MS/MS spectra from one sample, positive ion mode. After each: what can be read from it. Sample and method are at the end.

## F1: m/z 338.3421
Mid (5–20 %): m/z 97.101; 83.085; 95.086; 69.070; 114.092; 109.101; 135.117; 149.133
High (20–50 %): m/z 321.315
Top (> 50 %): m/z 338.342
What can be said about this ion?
Tentative: FA 22:1 amide (C22H43NO, [M+H]+). Belongs to fatty acid amide. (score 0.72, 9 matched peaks). RT = 1198 s.
Peaks: m/z 69.070 C5H9+; m/z 83.085 C6H11+; m/z 95.086 C7H11+; m/z 97.101 C7H13+; m/z 109.101 C8H13+; m/z 114.092 C6H12NO+; m/z 135.117 C10H15+; m/z 149.133 C11H17+; m/z 321.315 C22H41O+ loss of NH3; m/z 338.342 precursor

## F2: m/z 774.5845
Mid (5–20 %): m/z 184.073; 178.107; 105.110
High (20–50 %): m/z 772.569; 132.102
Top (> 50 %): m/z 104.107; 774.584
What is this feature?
Ion formula probably C46H80NO8+. RT = 1256 s.
Peaks: m/z 104.107 C5H14NO+; m/z 132.102 C6H14NO2+; m/z 178.107 C7H16NO4+; m/z 774.584 precursor

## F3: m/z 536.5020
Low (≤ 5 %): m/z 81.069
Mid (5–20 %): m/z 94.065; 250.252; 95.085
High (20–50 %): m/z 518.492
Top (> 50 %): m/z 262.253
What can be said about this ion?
Likely formula C34H65NO3 ([M+H]+, ion C34H66NO3+). RT = 1294 s.
Peaks: m/z 81.069 C6H9+; m/z 94.065 C6H8N+; m/z 95.085 C7H11+; m/z 250.252 C17H32N+; m/z 262.253 C18H32N+; m/z 518.492 C34H64NO2+ loss of H2O

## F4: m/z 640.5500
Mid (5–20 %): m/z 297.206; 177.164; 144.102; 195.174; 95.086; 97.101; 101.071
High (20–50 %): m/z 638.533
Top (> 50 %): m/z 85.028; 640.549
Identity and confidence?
Level 4: C38H74NO6+. RT = 1256 s.
Peaks: m/z 85.028 C4H5O2+; m/z 95.086 C7H11+; m/z 97.101 C7H13+; m/z 177.164 C13H21+; m/z 195.174 C13H23O+; m/z 297.206 C17H29O4+; m/z 640.549 precursor

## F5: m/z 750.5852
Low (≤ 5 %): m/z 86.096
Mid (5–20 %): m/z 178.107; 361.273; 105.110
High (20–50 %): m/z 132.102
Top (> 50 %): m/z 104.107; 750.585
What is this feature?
The ion is C44H80NO8+. Class: Glycerolipids. RT = 1293 s.
Peaks: m/z 86.096 C5H12N+; m/z 104.107 C5H14NO+; m/z 132.102 C6H14NO2+; m/z 178.107 C7H16NO4+; m/z 361.273 C23H37O3+; m/z 750.585 precursor

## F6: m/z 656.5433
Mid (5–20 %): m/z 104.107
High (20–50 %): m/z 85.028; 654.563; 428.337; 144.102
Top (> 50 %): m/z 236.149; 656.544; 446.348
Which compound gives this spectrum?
DGTS or DGTA betaine lipid; DGTS 28:0; C38H73NO7; [M+H]+. RT = 1302 s.
Peaks: m/z 85.028 C4H5O2+; m/z 144.102 C7H14NO2+; m/z 236.149 C10H22NO5+; m/z 428.337 C24H46NO5+; m/z 446.348 C24H48NO6+; m/z 656.544 precursor

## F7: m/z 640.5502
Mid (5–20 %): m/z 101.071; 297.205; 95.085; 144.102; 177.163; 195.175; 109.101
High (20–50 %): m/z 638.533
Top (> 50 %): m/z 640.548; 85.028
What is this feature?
The ion is best explained as C38H74NO6+. RT = 1258 s.
Peaks: m/z 85.028 C4H5O2+; m/z 95.085 C7H11+; m/z 109.101 C8H13+; m/z 177.163 C13H21+; m/z 195.175 C13H23O+; m/z 297.205 C17H29O4+; m/z 640.548 precursor

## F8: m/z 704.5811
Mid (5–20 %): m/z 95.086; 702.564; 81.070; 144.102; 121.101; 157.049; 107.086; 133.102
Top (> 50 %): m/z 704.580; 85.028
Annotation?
The ion is best explained as C43H78NO6+. RT = 1276 s.
Peaks: m/z 81.070 C6H9+; m/z 85.028 C4H5O2+; m/z 95.086 C7H11+; m/z 107.086 C8H11+; m/z 121.101 C9H13+; m/z 133.102 C10H13+; m/z 157.049 C7H9O4+; m/z 704.580 precursor

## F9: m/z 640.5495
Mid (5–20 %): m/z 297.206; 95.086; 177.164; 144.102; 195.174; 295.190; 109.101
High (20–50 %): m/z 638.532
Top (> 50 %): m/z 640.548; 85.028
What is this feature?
Level 4: C38H74NO6+. RT = 1253 s.
Peaks: m/z 85.028 C4H5O2+; m/z 95.086 C7H11+; m/z 109.101 C8H13+; m/z 177.164 C13H21+; m/z 195.174 C13H23O+; m/z 295.190 C17H27O4+; m/z 297.206 C17H29O4+; m/z 640.548 precursor

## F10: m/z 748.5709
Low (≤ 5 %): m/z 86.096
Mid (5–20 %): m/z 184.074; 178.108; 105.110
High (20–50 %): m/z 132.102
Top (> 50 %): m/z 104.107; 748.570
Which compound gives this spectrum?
Ion formula probably C44H78NO8+. RT = 1259 s.
Peaks: m/z 86.096 C5H12N+; m/z 104.107 C5H14NO+; m/z 132.102 C6H14NO2+; m/z 178.108 C7H16NO4+; m/z 748.570 precursor

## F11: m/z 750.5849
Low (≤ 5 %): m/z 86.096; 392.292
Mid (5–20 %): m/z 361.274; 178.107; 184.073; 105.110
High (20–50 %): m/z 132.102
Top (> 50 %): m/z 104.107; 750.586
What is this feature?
The ion is C44H80NO8+. RT = 1306 s.
Peaks: m/z 86.096 C5H12N+; m/z 104.107 C5H14NO+; m/z 132.102 C6H14NO2+; m/z 178.107 C7H16NO4+; m/z 361.274 C23H37O3+; m/z 750.586 precursor

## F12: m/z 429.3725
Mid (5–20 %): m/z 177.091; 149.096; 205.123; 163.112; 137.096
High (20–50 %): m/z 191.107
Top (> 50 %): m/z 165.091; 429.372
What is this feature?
The ion is C29H49O2+. Class: Prenol lipids. RT = 1213 s.
Chance of each structure: Cc1c(C)c2c(c(C)c1O)C=CC(C)(CCCC(C)CCCC(C)CCCC(C)C)O2 as [M+H]+: 0.12; Tocopherylquinone, CC1=C(C)C(=O)C(CCC(C)(O)CCCC(C)CCCC(C)CCCC(C)C)=C(C)C1=O as [M+H-H2O]+: 0.09; Cc1c(C)c2c(c(C)c1O)CCC(C)(CCCC(C)CCCC(C)CCCC(C)(C)O)O2 as [M+H-H2O]+: 0.04; 13-hydroxy-alpha-tocopherol, Cc1c(C)c2c(c(C)c1O)CCC(C)(CCCC(C)CCCC(C)CCCC(C)CO)O2 as [M+H-H2O]+: 0.03; not listed: 0.72
Peaks: m/z 137.096 C9H13O+; m/z 149.096 C10H13O+; m/z 163.112 C11H15O+; m/z 165.091 C10H13O2+; m/z 177.091 C11H13O2+; m/z 191.107 C12H15O2+; m/z 205.123 C13H17O2+; m/z 429.372 precursor

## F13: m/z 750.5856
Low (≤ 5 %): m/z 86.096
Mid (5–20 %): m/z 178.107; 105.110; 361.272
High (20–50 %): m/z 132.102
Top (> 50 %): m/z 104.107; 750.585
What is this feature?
The ion is C44H80NO8+. RT = 1292 s.
Peaks: m/z 86.096 C5H12N+; m/z 104.107 C5H14NO+; m/z 132.102 C6H14NO2+; m/z 178.107 C7H16NO4+; m/z 361.272 C23H37O3+; m/z 750.585 precursor

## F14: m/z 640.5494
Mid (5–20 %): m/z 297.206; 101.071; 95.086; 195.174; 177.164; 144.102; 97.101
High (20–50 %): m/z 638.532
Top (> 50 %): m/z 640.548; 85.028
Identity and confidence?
Precursor ion composition C38H74NO6+; no structure assigned. RT = 1257 s.
Peaks: m/z 85.028 C4H5O2+; m/z 95.086 C7H11+; m/z 97.101 C7H13+; m/z 177.164 C13H21+; m/z 195.174 C13H23O+; m/z 297.206 C17H29O4+; m/z 640.548 precursor

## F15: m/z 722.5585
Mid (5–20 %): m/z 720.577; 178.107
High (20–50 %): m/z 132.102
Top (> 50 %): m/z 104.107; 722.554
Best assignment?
Likely formula C42H75NO8 ([M+H]+, ion C42H76NO8+). RT = 1261 s.
Peaks: m/z 104.107 C5H14NO+; m/z 132.102 C6H14NO2+; m/z 178.107 C7H16NO4+; m/z 722.554 precursor

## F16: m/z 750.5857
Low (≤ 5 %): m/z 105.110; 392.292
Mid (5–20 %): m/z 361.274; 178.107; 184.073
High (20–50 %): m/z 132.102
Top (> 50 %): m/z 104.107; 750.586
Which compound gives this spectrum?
The ion is C44H80NO8+. Class: Glycerolipids. RT = 1304 s.
Peaks: m/z 104.107 C5H14NO+; m/z 132.102 C6H14NO2+; m/z 178.107 C7H16NO4+; m/z 361.274 C23H37O3+; m/z 750.586 precursor

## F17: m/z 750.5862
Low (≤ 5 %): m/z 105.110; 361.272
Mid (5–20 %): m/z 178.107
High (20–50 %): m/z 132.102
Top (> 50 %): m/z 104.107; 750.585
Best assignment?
The ion is C44H80NO8+. Class: Glycerolipids. RT = 1291 s.
Peaks: m/z 104.107 C5H14NO+; m/z 132.102 C6H14NO2+; m/z 178.107 C7H16NO4+; m/z 361.272 C23H37O3+; m/z 750.585 precursor

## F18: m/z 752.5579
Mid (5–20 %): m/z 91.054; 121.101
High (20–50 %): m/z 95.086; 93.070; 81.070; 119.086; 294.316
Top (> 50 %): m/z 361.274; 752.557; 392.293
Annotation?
The ion is C43H79NO7P+. RT = 1196 s.
Peaks: m/z 81.070 C6H9+; m/z 91.054 C7H7+; m/z 93.070 C7H9+; m/z 95.086 C7H11+; m/z 119.086 C9H11+; m/z 121.101 C9H13+; m/z 294.316 C20H40N+; m/z 361.274 C23H37O3+; m/z 752.557 precursor

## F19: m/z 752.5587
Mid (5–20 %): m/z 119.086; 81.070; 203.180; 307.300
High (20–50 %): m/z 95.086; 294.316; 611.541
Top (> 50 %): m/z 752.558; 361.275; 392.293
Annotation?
Lipid PE O-38:5 (C43H78NO7P, [M+H]+); chains and positions are not fixed. RT = 1228 s.
Peaks: m/z 81.070 C6H9+; m/z 95.086 C7H11+; m/z 119.086 C9H11+; m/z 307.300 C21H39O+; m/z 611.541 C41H71O3+; m/z 752.558 precursor

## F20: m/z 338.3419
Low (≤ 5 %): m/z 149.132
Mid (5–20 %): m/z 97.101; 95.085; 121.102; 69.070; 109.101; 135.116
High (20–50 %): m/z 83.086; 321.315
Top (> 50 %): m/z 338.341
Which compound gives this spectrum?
Level 3: C22H43NO | [M+H]+ | FA 22:1 amide or isomer. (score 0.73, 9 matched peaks). RT = 1201 s.
Peaks: m/z 69.070 C5H9+; m/z 83.086 C6H11+; m/z 95.085 C7H11+; m/z 97.101 C7H13+; m/z 109.101 C8H13+; m/z 121.102 C9H13+; m/z 135.116 C10H15+; m/z 149.132 C11H17+; m/z 321.315 C22H41O+ loss of NH3; m/z 338.341 precursor

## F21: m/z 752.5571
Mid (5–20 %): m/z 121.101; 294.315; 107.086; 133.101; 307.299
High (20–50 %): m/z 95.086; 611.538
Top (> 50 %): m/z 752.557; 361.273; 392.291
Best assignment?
Lipid PE O-38:5 (C43H78NO7P, [M+H]+); chains and positions are not fixed. RT = 1242 s.
Peaks: m/z 95.086 C7H11+; m/z 107.086 C8H11+; m/z 121.101 C9H13+; m/z 133.101 C10H13+; m/z 294.315 C20H40N+; m/z 307.299 C21H39O+; m/z 361.273 C23H37O3+; m/z 392.291 C20H43NO4P+; m/z 611.538 C41H71O3+; m/z 752.557 precursor

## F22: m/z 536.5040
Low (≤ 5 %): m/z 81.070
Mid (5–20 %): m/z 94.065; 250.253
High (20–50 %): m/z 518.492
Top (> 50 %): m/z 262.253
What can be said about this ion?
Likely formula C34H65NO3 ([M+H]+, ion C34H66NO3+). Class: Sphingolipids. RT = 1293 s.
Peaks: m/z 81.070 C6H9+; m/z 94.065 C6H8N+; m/z 250.253 C17H32N+; m/z 262.253 C18H32N+; m/z 518.492 C34H64NO2+ loss of H2O

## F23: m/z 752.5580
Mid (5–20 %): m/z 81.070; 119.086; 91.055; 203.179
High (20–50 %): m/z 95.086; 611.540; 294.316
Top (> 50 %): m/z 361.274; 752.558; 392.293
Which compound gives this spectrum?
The ion is C43H79NO7P+. Class: Glycerophospholipids. RT = 1226 s.
Peaks: m/z 81.070 C6H9+; m/z 91.055 C7H7+; m/z 95.086 C7H11+; m/z 119.086 C9H11+; m/z 203.179 C15H23+; m/z 294.316 C20H40N+; m/z 361.274 C23H37O3+; m/z 611.540 C41H71O3+; m/z 752.558 precursor

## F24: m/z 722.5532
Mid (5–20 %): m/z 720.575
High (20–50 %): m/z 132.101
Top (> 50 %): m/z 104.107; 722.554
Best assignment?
Likely formula C42H75NO8 ([M+H]+, ion C42H76NO8+). RT = 1254 s.
Peaks: m/z 104.107 C5H14NO+; m/z 132.101 C6H14NO2+; m/z 722.554 precursor

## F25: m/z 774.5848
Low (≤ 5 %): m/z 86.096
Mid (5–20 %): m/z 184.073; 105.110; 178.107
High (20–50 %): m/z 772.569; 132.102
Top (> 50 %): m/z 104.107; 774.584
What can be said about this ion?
Ion formula probably C46H80NO8+. RT = 1255 s.
Peaks: m/z 86.096 C5H12N+; m/z 104.107 C5H14NO+; m/z 132.102 C6H14NO2+; m/z 178.107 C7H16NO4+; m/z 774.584 precursor

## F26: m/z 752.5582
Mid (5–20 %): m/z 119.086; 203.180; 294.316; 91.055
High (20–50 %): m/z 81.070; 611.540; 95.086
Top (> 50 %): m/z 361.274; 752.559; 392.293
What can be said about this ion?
The ion is C43H79NO7P+. Class: Glycerophospholipids. RT = 1225 s.
Peaks: m/z 81.070 C6H9+; m/z 91.055 C7H7+; m/z 95.086 C7H11+; m/z 119.086 C9H11+; m/z 203.180 C15H23+; m/z 294.316 C20H40N+; m/z 361.274 C23H37O3+; m/z 611.540 C41H71O3+; m/z 752.559 precursor

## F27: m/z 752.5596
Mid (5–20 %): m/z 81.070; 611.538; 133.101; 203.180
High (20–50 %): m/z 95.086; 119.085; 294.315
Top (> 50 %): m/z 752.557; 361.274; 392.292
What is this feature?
Likely formula C43H78NO7P ([M+H]+, ion C43H79NO7P+). RT = 1241 s.
Peaks: m/z 81.070 C6H9+; m/z 95.086 C7H11+; m/z 119.085 C9H11+; m/z 133.101 C10H13+; m/z 203.180 C15H23+; m/z 294.315 C20H40N+; m/z 361.274 C23H37O3+; m/z 392.292 C20H43NO4P+; m/z 611.538 C41H71O3+; m/z 752.557 precursor

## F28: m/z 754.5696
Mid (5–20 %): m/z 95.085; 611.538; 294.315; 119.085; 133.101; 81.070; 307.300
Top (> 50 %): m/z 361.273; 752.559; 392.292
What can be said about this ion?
C43H81NO7P+ fits the precursor and fragments; [M+H]+ of C43H80NO7P. Structure not assigned. RT = 1247 s.
Peaks: m/z 81.070 C6H9+; m/z 95.085 C7H11+; m/z 119.085 C9H11+; m/z 133.101 C10H13+; m/z 294.315 C20H40N+; m/z 307.300 C21H39O+; m/z 361.273 C23H37O3+; m/z 392.292 C20H43NO4P+; m/z 611.538 C41H71O3+

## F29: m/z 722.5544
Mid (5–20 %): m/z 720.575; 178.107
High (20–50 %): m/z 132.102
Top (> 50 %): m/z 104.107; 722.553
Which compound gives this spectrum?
Likely formula C42H75NO8 ([M+H]+, ion C42H76NO8+). Class: Glycerolipids. RT = 1264 s.
Peaks: m/z 104.107 C5H14NO+; m/z 132.102 C6H14NO2+; m/z 178.107 C7H16NO4+; m/z 722.553 precursor

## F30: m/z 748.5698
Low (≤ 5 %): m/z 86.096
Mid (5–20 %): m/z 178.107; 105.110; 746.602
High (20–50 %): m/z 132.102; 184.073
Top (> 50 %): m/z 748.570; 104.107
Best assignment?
Ion formula probably C44H78NO8+. RT = 1249 s.
Peaks: m/z 86.096 C5H12N+; m/z 104.107 C5H14NO+; m/z 132.102 C6H14NO2+; m/z 178.107 C7H16NO4+; m/z 748.570 precursor

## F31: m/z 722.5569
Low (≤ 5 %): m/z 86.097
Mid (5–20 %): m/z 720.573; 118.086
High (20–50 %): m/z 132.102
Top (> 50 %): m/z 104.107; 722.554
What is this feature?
Likely formula C42H75NO8 ([M+H]+, ion C42H76NO8+). RT = 1256 s.
Peaks: m/z 86.097 C5H12N+; m/z 104.107 C5H14NO+; m/z 118.086 C5H12NO2+; m/z 132.102 C6H14NO2+; m/z 722.554 precursor

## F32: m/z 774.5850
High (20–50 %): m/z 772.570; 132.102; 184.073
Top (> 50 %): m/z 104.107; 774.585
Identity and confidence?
Ion formula probably C46H80NO8+. RT = 1269 s.
Peaks: m/z 104.107 C5H14NO+; m/z 132.102 C6H14NO2+; m/z 774.585 precursor

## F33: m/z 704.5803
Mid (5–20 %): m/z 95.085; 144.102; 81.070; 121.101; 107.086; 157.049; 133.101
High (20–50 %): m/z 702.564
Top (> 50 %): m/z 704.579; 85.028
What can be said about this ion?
Level 4: C43H78NO6+. RT = 1262 s.
Peaks: m/z 81.070 C6H9+; m/z 85.028 C4H5O2+; m/z 95.085 C7H11+; m/z 107.086 C8H11+; m/z 121.101 C9H13+; m/z 133.101 C10H13+; m/z 157.049 C7H9O4+; m/z 704.579 precursor

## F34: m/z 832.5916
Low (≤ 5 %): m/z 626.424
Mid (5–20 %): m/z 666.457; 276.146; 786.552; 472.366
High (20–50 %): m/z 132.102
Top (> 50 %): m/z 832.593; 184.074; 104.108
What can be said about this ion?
No confident match or formula. RT = 1206 s

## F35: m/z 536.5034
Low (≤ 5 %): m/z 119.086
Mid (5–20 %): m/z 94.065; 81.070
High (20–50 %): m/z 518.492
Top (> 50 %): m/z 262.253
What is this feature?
Likely formula C34H65NO3 ([M+H]+, ion C34H66NO3+). RT = 1306 s.
Peaks: m/z 81.070 C6H9+; m/z 94.065 C6H8N+; m/z 119.086 C9H11+; m/z 262.253 C18H32N+; m/z 518.492 C34H64NO2+ loss of H2O

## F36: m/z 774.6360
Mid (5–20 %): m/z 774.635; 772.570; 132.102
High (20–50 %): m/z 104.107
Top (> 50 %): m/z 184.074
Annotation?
ether phosphatidylcholine; PC O-36:1; C44H88NO7P; [M+H]+. RT = 1223 s.
Peaks: m/z 104.107 C5H14NO+; m/z 132.102 C6H14NO2+; m/z 774.635 precursor

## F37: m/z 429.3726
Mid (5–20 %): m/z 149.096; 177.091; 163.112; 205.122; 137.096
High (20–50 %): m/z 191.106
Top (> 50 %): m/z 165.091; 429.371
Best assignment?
The ion is C29H49O2+. Class: Prenol lipids. RT = 1214 s.
Chance of each structure: Cc1c(C)c2c(c(C)c1O)C=CC(C)(CCCC(C)CCCC(C)CCCC(C)C)O2 as [M+H]+: 0.12; Tocopherylquinone, CC1=C(C)C(=O)C(CCC(C)(O)CCCC(C)CCCC(C)CCCC(C)C)=C(C)C1=O as [M+H-H2O]+: 0.09; Cc1c(C)c2c(c(C)c1O)CCC(C)(CCCC(C)CCCC(C)CCCC(C)(C)O)O2 as [M+H-H2O]+: 0.04; 13-hydroxy-alpha-tocopherol, Cc1c(C)c2c(c(C)c1O)CCC(C)(CCCC(C)CCCC(C)CCCC(C)CO)O2 as [M+H-H2O]+: 0.03; not listed: 0.72
Peaks: m/z 137.096 C9H13O+; m/z 149.096 C10H13O+; m/z 163.112 C11H15O+; m/z 165.091 C10H13O2+; m/z 177.091 C11H13O2+; m/z 191.106 C12H15O2+; m/z 205.122 C13H17O2+; m/z 429.371 precursor

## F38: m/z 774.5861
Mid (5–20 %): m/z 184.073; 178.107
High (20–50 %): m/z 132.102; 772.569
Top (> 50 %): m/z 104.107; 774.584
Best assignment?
Ion formula probably C46H80NO8+. RT = 1270 s.
Peaks: m/z 104.107 C5H14NO+; m/z 132.102 C6H14NO2+; m/z 178.107 C7H16NO4+; m/z 774.584 precursor

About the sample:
Source: Orbicella faveolata
Mass spectrometer: impact II
Preparation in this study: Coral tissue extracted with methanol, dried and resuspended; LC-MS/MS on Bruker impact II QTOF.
This injection: time: Fall; treatment: amoxicillin and epoxy; material: coral tissue extract; health: healthy (SCTLD absent); setting: ECA
Dataset: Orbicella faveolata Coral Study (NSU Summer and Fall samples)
